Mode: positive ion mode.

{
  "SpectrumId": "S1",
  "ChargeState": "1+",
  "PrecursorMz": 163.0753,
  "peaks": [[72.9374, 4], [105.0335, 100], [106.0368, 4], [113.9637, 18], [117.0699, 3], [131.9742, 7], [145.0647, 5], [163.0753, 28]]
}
The ion is C10H11O2+. Retention 2.2 min.
Ranked candidates: Benzoylacetone, CC(=O)CC(=O)c1ccccc1 as [M+H]+: 30%; Allyl benzoate, C=CCOC(=O)c1ccccc1 as [M+H]+: 6%; 2-hydroxypropyl benzoate, CC(O)COC(=O)c1ccccc1 as [M+H-H2O]+: 5%; 3-hydroxypropyl benzoate, O=C(OCCCO)c1ccccc1 as [M+H-H2O]+: 3%; not listed: 56%
Annotated peaks: m/z 163.0753 C10H11O2+ (precursor); m/z 145.0647 C10H9O+ loss of H2O; m/z 105.0335 C7H5O+ loss of C3H6O

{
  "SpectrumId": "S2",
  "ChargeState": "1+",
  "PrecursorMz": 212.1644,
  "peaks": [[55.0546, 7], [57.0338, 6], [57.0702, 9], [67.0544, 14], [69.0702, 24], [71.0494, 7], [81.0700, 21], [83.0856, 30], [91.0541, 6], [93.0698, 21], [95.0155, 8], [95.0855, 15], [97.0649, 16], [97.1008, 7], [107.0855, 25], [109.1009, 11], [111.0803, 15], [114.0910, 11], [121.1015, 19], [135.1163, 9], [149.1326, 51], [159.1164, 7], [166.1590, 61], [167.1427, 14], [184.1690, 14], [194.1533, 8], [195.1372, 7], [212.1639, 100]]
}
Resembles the [M+H-H2O]+ spectrum of Dodecanedioic acid (O=C(O)CCCCCCCCCCC(=O)O, m/z 213.1485); the precursor differs by +HN -O. That gives C12H22NO2+. Probably O replaced by NH (such as acid to amide); the site is not known. Treat the relationship as a lead only. Retention 2.2 min.
Annotated peaks: m/z 212.1639 C12H22NO2+ (precursor); m/z 167.1427 C11H19O+ loss of CH3NO; m/z 166.1590 C11H20N+ loss of CH2O2; m/z 159.1164 C12H15+ loss of 2 H2O + NH3; m/z 149.1326 C11H17+ loss of CH5NO2; m/z 135.1163 C10H15+ loss of C2H7NO2; m/z 121.1015 C9H13+ loss of C3H9NO2; m/z 114.0910 C6H12NO+ loss of C6H10O; m/z 111.0803 C7H11O+; m/z 109.1009 C8H13+; m/z 107.0855 C8H11+; m/z 97.1008 C7H13+; m/z 97.0649 C6H9O+; m/z 95.0855 C7H11+; m/z 93.0698 C7H9+; m/z 91.0541 C7H7+; m/z 83.0856 C6H11+; m/z 81.0700 C6H9+; m/z 71.0494 C4H7O+; m/z 69.0702 C5H9+; m/z 67.0544 C5H7+; m/z 57.0702 C4H9+; m/z 57.0338 C3H5O+; m/z 55.0546 C4H7+

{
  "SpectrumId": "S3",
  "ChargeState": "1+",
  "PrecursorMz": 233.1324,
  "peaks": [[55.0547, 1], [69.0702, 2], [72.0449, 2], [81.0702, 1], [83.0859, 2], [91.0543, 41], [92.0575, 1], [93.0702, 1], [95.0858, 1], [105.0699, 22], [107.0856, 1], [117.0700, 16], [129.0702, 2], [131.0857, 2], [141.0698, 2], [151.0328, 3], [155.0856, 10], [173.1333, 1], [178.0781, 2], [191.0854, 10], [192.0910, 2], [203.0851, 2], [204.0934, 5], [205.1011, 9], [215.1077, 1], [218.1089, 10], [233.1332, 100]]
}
The ion is C18H17+. Retention 2.2 min.
Annotated peaks: m/z 233.1332 C18H17+ (precursor); m/z 218.1089 C17H14+•; m/z 205.1011 C16H13+ loss of C2H4; m/z 204.0934 C16H12+•; m/z 203.0851 C16H11+ loss of C2H6; m/z 191.0854 C15H11+ loss of C3H6; m/z 155.0856 C12H11+ loss of C6H6; m/z 131.0857 C10H11+; m/z 117.0700 C9H9+; m/z 105.0699 C8H9+; m/z 91.0543 C7H7+; m/z 83.0859 C6H11+; m/z 69.0702 C5H9+

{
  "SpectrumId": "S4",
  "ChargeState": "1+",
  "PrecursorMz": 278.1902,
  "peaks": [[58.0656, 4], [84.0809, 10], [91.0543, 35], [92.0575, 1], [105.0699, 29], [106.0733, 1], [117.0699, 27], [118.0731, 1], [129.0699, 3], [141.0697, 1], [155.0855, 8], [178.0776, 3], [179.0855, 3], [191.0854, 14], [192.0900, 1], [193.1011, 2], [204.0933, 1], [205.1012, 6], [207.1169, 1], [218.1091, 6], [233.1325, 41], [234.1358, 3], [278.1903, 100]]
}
[M+H]+ of Amitriptyline (C20H23N); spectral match. CN(C)CCC=C1c2ccccc2CCc2ccccc21. Compound class: Dibenzocycloheptenes. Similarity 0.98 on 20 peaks. Retention 2.2 min.
Annotated peaks: m/z 278.1903 C20H24N+ (precursor); m/z 233.1325 C18H17+ loss of C2H7N; m/z 218.1091 C17H14+•; m/z 207.1169 C16H15+ (piece *C=C1c2ccccc2CCc2ccccc21); m/z 205.1012 C16H13+ (piece *C=C1c2ccccc2CCc2ccccc21); m/z 193.1011 C15H13+ loss of C5H11N; m/z 191.0854 C15H11+ loss of C5H13N; m/z 179.0855 C14H11+ loss of C6H13N; m/z 155.0855 C12H11+; m/z 141.0697 C11H9+; m/z 129.0699 C10H9+; m/z 117.0699 C9H9+; m/z 105.0699 C8H9+; m/z 91.0543 C7H7+ benzyl/tropylium; m/z 84.0809 C5H10N+; m/z 58.0656 C3H8N+ dimethyliminium

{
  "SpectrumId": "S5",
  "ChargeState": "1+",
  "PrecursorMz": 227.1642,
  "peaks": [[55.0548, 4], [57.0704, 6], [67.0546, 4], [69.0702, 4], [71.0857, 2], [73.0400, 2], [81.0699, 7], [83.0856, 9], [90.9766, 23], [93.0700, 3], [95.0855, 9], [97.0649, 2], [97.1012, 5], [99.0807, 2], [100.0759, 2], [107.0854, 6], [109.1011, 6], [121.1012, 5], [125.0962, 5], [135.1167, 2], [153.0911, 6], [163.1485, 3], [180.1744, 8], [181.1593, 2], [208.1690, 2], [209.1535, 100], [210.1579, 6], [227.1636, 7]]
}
C13H23O3+; most likely C13H22O3 as [M+H]+. No structure assigned. Retention 2.2 min.
Annotated peaks: m/z 227.1636 C13H23O3+ (precursor); m/z 209.1535 C13H21O2+ loss of H2O; m/z 153.0911 C9H13O2+ loss of C4H10O; m/z 125.0962 C8H13O+; m/z 121.1012 C9H13+; m/z 109.1011 C8H13+; m/z 107.0854 C8H11+; m/z 97.1012 C7H13+; m/z 95.0855 C7H11+; m/z 83.0856 C6H11+; m/z 81.0699 C6H9+; m/z 69.0702 C5H9+; m/z 57.0704 C4H9+

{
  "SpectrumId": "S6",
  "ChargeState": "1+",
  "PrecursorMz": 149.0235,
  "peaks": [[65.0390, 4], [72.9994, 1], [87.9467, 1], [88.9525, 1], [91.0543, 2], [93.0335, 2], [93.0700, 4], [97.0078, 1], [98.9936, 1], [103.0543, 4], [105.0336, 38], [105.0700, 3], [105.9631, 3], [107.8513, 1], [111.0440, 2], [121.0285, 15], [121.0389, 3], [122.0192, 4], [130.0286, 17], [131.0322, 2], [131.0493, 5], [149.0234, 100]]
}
The ion is C8H5O3+. Retention 0.6 min.
Annotated peaks: m/z 149.0234 C8H5O3+ (precursor); m/z 121.0285 C7H5O2+ loss of CO; m/z 105.0336 C7H5O+ loss of CO2; m/z 93.0335 C6H5O+ loss of C2O2; m/z 65.0390 C5H5+ loss of C3O3

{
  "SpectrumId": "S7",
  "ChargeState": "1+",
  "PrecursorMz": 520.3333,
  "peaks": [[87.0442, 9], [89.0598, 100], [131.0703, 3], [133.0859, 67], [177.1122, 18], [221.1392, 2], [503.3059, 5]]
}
Putatively undecaethylene glycol (C22H46O12, [M+NH4]+): OCCOCCOCCOCCOCCOCCOCCOCCOCCOCCOCCO. Compound class: Organic oxygen compounds / Organooxygen compounds. Retention 2.0 min.
Annotated peaks: m/z 503.3059 C22H47O12+ loss of NH3; m/z 221.1392 C10H21O5+ (piece *CCOCCOCCOCCOCCO); m/z 177.1122 C8H17O4+ (piece *CCOCCOCCOCCO); m/z 133.0859 C6H13O3+ (piece *CCOCCOCCO); m/z 131.0703 C6H11O3+; m/z 89.0598 C4H9O2+ (piece *CCOCCO); m/z 87.0442 C4H7O2+

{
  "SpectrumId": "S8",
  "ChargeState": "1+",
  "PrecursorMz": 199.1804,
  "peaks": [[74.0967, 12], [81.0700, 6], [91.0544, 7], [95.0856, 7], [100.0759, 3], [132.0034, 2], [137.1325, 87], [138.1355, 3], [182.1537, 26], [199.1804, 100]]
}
The ion is C11H23N2O+. Retention 1.9 min.
Ranked candidates: N-[3-(aminomethyl)-3,5,5-trimethylcyclohexyl]formamide, CC1(C)CC(NC=O)CC(C)(CN)C1 as [M+H]+: 6%; N-[2-[(1S)-4-methylcyclohex-3-en-1-yl]propan-2-yl]formamide, CC1=CCC(C(C)(C)NC=O)CC1 as [M+NH4]+: 4%; N-(1,7,7-trimethyl-2-bicyclo[2.2.1]heptanyl)formamide, CC1(C)C2CCC1(C)C(NC=O)C2 as [M+NH4]+: 3%; not listed: 87%
Annotated peaks: m/z 199.1804 C11H23N2O+ (precursor); m/z 182.1537 C11H20NO+ loss of NH3; m/z 137.1325 C10H17+ loss of CH6N2O; m/z 95.0856 C7H11+; m/z 91.0544 C7H7+; m/z 81.0700 C6H9+; m/z 74.0967 C4H12N+

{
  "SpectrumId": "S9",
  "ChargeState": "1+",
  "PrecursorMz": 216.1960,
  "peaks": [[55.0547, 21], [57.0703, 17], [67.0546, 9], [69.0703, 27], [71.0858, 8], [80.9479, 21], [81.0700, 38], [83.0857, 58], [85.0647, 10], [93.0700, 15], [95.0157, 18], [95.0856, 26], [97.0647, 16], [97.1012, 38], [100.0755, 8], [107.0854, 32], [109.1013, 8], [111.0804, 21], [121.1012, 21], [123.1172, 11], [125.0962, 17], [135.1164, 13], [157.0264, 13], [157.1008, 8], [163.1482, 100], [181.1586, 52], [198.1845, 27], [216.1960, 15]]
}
The ion is C12H26NO2+. Retention 2.2 min.
Annotated peaks: m/z 216.1960 C12H26NO2+ (precursor); m/z 198.1845 C12H24NO+ loss of H2O; m/z 181.1586 C12H21O+ loss of H2O + NH3; m/z 163.1482 C12H19+ loss of 2 H2O + NH3; m/z 135.1164 C10H15+ loss of C2H11NO2; m/z 123.1172 C9H15+ loss of C3H11NO2; m/z 121.1012 C9H13+ loss of C3H13NO2; m/z 111.0804 C7H11O+; m/z 109.1013 C8H13+; m/z 107.0854 C8H11+; m/z 100.0755 C5H10NO+; m/z 97.1012 C7H13+; m/z 97.0647 C6H9O+; m/z 95.0856 C7H11+; m/z 93.0700 C7H9+; m/z 85.0647 C5H9O+; m/z 83.0857 C6H11+; m/z 81.0700 C6H9+; m/z 71.0858 C5H11+; m/z 69.0703 C5H9+; m/z 67.0546 C5H7+; m/z 57.0703 C4H9+; m/z 55.0547 C4H7+

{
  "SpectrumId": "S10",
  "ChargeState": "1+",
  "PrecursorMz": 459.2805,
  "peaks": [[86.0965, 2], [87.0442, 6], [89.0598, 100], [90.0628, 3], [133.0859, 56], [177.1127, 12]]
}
[M+H]+ of C20H42O11: decaethylene glycol, OCCOCCOCCOCCOCCOCCOCCOCCOCCOCCO. Class: Organooxygen compounds. Retention 2.0 min.
Ranked candidates for C20H42O11 [M+H]+: decaethylene glycol, OCCOCCOCCOCCOCCOCCOCCOCCOCCOCCO: 91%; not listed: 9%
Annotated peaks: m/z 177.1127 C8H17O4+ (piece *CCOCCOCCOCCO); m/z 133.0859 C6H13O3+ (piece *CCOCCOCCO); m/z 89.0598 C4H9O2+ (piece *CCOCCO); m/z 87.0442 C4H7O2+

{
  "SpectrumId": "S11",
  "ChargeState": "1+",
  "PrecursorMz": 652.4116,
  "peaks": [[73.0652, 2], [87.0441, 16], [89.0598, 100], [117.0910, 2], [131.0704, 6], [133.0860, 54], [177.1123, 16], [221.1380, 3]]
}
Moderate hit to HO-PEG14-OH, OCCOCCOCCOCCOCCOCCOCCOCCOCCOCCOCCOCCOCCOCCO; C28H58O15 as [M+NH4]+. The formula is firmer than the structure. Retention 2.0 min.
Annotated peaks: m/z 221.1380 C10H21O5+; m/z 177.1123 C8H17O4+; m/z 133.0860 C6H13O3+; m/z 131.0704 C6H11O3+; m/z 117.0910 C6H13O2+; m/z 89.0598 C4H9O2+; m/z 87.0441 C4H7O2+; m/z 73.0652 C4H9O+

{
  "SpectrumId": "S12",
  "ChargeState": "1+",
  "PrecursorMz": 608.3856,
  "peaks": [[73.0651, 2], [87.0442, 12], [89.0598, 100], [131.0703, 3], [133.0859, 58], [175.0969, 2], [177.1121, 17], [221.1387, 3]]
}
[M+NH4]+ of C26H54O14. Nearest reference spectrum HO-PEG13-OH, OCCOCCOCCOCCOCCOCCOCCOCCOCCOCCOCCOCCOCCO; the fit is partial, so an isomer is as likely. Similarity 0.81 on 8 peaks. Retention 2.0 min.
Annotated peaks: m/z 221.1387 C10H21O5+; m/z 177.1121 C8H17O4+; m/z 133.0859 C6H13O3+; m/z 89.0598 C4H9O2+; m/z 87.0442 C4H7O2+; m/z 73.0651 C4H9O+

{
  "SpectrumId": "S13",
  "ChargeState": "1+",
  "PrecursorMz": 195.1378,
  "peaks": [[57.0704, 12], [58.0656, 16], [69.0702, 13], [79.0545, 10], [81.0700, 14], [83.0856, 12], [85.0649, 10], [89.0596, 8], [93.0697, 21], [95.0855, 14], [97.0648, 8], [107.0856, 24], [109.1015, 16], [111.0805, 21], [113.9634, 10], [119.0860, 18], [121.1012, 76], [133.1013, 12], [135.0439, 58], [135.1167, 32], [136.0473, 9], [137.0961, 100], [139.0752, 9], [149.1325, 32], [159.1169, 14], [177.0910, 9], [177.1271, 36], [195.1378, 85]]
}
The ion is C12H19O2+. Retention 2.2 min.
Annotated peaks: m/z 195.1378 C12H19O2+ (precursor); m/z 177.1271 C12H17O+ loss of H2O; m/z 159.1169 C12H15+ loss of 2 H2O; m/z 149.1325 C11H17+ loss of CH2O2; m/z 139.0752 C8H11O2+ loss of C4H8; m/z 137.0961 C9H13O+ loss of C3H6O; m/z 135.1167 C10H15+ loss of C2H4O2; m/z 133.1013 C10H13+ loss of C2H6O2; m/z 121.1012 C9H13+ loss of C3H6O2; m/z 119.0860 C9H11+ loss of C3H8O2; m/z 111.0805 C7H11O+ loss of C5H8O; m/z 109.1015 C8H13+ loss of C4H6O2; m/z 107.0856 C8H11+ loss of C4H8O2; m/z 97.0648 C6H9O+ loss of C6H10O; m/z 95.0855 C7H11+; m/z 93.0697 C7H9+; m/z 85.0649 C5H9O+; m/z 83.0856 C6H11+; m/z 81.0700 C6H9+; m/z 79.0545 C6H7+; m/z 69.0702 C5H9+; m/z 57.0704 C4H9+

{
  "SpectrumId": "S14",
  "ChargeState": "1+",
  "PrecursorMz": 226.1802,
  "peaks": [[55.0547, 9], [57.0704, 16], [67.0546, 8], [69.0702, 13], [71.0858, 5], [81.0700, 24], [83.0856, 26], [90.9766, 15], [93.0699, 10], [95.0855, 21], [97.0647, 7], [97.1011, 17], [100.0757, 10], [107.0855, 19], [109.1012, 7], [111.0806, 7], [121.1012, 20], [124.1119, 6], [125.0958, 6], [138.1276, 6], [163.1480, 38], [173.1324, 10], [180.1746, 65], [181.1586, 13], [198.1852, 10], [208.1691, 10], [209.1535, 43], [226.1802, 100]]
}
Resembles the [M+H-H2O]+ spectrum of FA 13:1;O2 (m/z 227.1642); the precursor differs by +HN -O. That gives C13H24NO2+. Likely change: O replaced by NH (such as acid to amide). The link is tentative. Retention 2.2 min.
Annotated peaks: m/z 226.1802 C13H24NO2+ (precursor); m/z 181.1586 C12H21O+ loss of CH3NO; m/z 180.1746 C12H22N+ loss of CH2O2; m/z 163.1480 C12H19+ loss of CH5NO2; m/z 138.1276 C9H16N+ loss of C4H8O2; m/z 125.0958 C8H13O+; m/z 124.1119 C8H14N+; m/z 121.1012 C9H13+; m/z 111.0806 C7H11O+; m/z 109.1012 C8H13+; m/z 107.0855 C8H11+; m/z 100.0757 C5H10NO+; m/z 97.1011 C7H13+; m/z 97.0647 C6H9O+; m/z 95.0855 C7H11+; m/z 93.0699 C7H9+; m/z 83.0856 C6H11+; m/z 81.0700 C6H9+; m/z 71.0858 C5H11+; m/z 69.0702 C5H9+; m/z 67.0546 C5H7+; m/z 57.0704 C4H9+; m/z 55.0547 C4H7+

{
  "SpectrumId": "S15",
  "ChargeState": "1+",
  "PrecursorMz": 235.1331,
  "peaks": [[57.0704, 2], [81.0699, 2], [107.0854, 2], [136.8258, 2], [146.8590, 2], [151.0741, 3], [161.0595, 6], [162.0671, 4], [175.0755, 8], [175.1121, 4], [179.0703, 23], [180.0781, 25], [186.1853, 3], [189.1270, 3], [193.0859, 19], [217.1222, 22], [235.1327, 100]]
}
The ion is C14H19O3+. Retention 2.1 min.
Annotated peaks: m/z 235.1327 C14H19O3+ (precursor); m/z 217.1222 C14H17O2+ loss of H2O; m/z 193.0859 C11H13O3+ loss of C3H6; m/z 189.1270 C13H17O+ loss of CH2O2; m/z 180.0781 C10H12O3+•; m/z 179.0703 C10H11O3+ loss of C4H8; m/z 175.1121 C12H15O+ loss of C2H4O2; m/z 175.0755 C11H11O2+ loss of C3H8O; m/z 162.0671 C10H10O2+•; m/z 161.0595 C10H9O2+ loss of C4H10O; m/z 107.0854 C8H11+; m/z 81.0699 C6H9+; m/z 57.0704 C4H9+

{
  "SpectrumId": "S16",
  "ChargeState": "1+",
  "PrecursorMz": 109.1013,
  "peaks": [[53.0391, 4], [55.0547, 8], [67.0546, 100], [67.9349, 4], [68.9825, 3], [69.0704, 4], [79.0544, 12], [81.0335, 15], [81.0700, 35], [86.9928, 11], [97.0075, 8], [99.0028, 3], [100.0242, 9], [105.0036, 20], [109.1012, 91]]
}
The ion is C8H13+. Retention 1.2 min.
Annotated peaks: m/z 109.1012 C8H13+ (precursor); m/z 81.0700 C6H9+ loss of C2H4; m/z 79.0544 C6H7+ loss of C2H6; m/z 67.0546 C5H7+ loss of C3H6; m/z 55.0547 C4H7+ loss of C4H6; m/z 53.0391 C4H5+ loss of C4H8

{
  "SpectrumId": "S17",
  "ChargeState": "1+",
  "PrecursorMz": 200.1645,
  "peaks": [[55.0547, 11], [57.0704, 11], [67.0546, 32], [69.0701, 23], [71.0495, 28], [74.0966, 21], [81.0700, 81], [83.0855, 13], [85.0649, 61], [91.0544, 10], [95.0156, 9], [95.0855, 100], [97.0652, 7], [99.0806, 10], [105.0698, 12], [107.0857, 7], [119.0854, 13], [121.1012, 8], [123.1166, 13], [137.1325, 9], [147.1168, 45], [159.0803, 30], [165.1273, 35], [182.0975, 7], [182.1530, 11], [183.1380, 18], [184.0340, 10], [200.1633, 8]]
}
The ion is C11H22NO2+. Retention 2.2 min.
Annotated peaks: m/z 200.1633 C11H22NO2+ (precursor); m/z 183.1380 C11H19O2+ loss of NH3; m/z 165.1273 C11H17O+ loss of H2O + NH3; m/z 147.1168 C11H15+ loss of 2 H2O + NH3; m/z 137.1325 C10H17+ loss of CH5NO2; m/z 123.1166 C9H15+ loss of C2H7NO2; m/z 121.1012 C9H13+ loss of C2H9NO2; m/z 119.0854 C9H11+ loss of C2H11NO2; m/z 107.0857 C8H11+ loss of C3H11NO2; m/z 105.0698 C8H9+ loss of C3H13NO2; m/z 99.0806 C6H11O+; m/z 97.0652 C6H9O+; m/z 95.0855 C7H11+; m/z 91.0544 C7H7+; m/z 85.0649 C5H9O+; m/z 83.0855 C6H11+; m/z 81.0700 C6H9+; m/z 74.0966 C4H12N+; m/z 71.0495 C4H7O+; m/z 69.0701 C5H9+; m/z 67.0546 C5H7+; m/z 57.0704 C4H9+; m/z 55.0547 C4H7+

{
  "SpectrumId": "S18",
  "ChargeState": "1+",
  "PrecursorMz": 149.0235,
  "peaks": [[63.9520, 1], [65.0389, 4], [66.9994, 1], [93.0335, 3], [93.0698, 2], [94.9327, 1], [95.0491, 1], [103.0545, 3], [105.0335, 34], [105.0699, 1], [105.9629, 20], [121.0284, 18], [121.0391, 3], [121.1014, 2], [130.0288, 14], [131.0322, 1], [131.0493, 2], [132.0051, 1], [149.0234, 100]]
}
The ion is C8H5O3+. Retention 1.1 min.
Annotated peaks: m/z 149.0234 C8H5O3+ (precursor); m/z 121.0284 C7H5O2+ loss of CO; m/z 105.0335 C7H5O+ loss of CO2; m/z 93.0335 C6H5O+ loss of C2O2; m/z 65.0389 C5H5+ loss of C3O3

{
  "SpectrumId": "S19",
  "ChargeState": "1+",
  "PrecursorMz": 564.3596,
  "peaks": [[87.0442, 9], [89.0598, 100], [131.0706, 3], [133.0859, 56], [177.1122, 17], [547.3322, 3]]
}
Level 2: dodecaethylene glycol | C24H50O13 | [M+NH4]+ | O(CCOCCOCCOCCOCCO)CCOCCOCCOCCOCCOCCOCCO. Compound class: Organooxygen compounds. Retention 2.0 min.
Annotated peaks: m/z 547.3322 C24H51O13+ loss of NH3; m/z 177.1122 C8H17O4+ (piece *CCOCCOCCOCCO); m/z 133.0859 C6H13O3+ (piece *CCOCCOCCO); m/z 131.0706 C6H11O3+; m/z 89.0598 C4H9O2+ (piece *CCOCCO); m/z 87.0442 C4H7O2+

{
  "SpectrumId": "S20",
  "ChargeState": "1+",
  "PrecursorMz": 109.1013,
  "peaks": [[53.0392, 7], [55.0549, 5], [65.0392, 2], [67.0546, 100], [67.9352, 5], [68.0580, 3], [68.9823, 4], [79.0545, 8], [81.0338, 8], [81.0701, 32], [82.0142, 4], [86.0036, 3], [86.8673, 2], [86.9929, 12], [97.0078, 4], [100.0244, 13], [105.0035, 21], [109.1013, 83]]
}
The ion is C8H13+. Retention 0.7 min.
Annotated peaks: m/z 109.1013 C8H13+ (precursor); m/z 81.0701 C6H9+ loss of C2H4; m/z 79.0545 C6H7+ loss of C2H6; m/z 67.0546 C5H7+ loss of C3H6; m/z 55.0549 C4H7+ loss of C4H6; m/z 53.0392 C4H5+ loss of C4H8

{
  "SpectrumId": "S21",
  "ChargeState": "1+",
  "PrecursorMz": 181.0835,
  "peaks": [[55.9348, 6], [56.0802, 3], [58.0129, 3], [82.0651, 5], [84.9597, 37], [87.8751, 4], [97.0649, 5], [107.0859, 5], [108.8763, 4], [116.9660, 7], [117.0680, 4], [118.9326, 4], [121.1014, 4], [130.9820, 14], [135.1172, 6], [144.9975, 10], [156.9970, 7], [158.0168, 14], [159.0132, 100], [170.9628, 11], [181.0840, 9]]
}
No confident match or formula. Retention 0.4 min.

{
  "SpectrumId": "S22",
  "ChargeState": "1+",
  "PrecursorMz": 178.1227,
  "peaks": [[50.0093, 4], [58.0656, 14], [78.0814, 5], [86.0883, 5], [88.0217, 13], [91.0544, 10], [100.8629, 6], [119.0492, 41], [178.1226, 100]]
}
The ion is C11H16NO+. Retention 1.4 min.
Ranked candidates for C11H16NO [M]+: (3-formylphenyl)methyl-trimethylazanium, C[N+](C)(C)Cc1cccc(C=O)c1: 17%; (2-formylphenyl)methyl-trimethylazanium, C[N+](C)(C)Cc1ccccc1C=O: 17%; trimethyl(phenacyl)azanium, C[N+](C)(C)CC(=O)c1ccccc1: 16%; (4-formylphenyl)methyl-trimethylazanium, C[N+](C)(C)Cc1ccc(C=O)cc1: 4%; not listed: 46%
Annotated peaks: m/z 178.1226 C11H16NO+ (precursor); m/z 119.0492 C8H7O+ loss of C3H9N; m/z 91.0544 C7H7+ loss of C4H9NO; m/z 58.0656 C3H8N+

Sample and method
MS platform: Q Exactive
Study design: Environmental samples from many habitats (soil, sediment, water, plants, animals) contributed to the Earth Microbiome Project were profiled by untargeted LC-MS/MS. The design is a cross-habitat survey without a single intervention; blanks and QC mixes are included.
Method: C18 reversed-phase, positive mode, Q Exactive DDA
Run type: blank
Project: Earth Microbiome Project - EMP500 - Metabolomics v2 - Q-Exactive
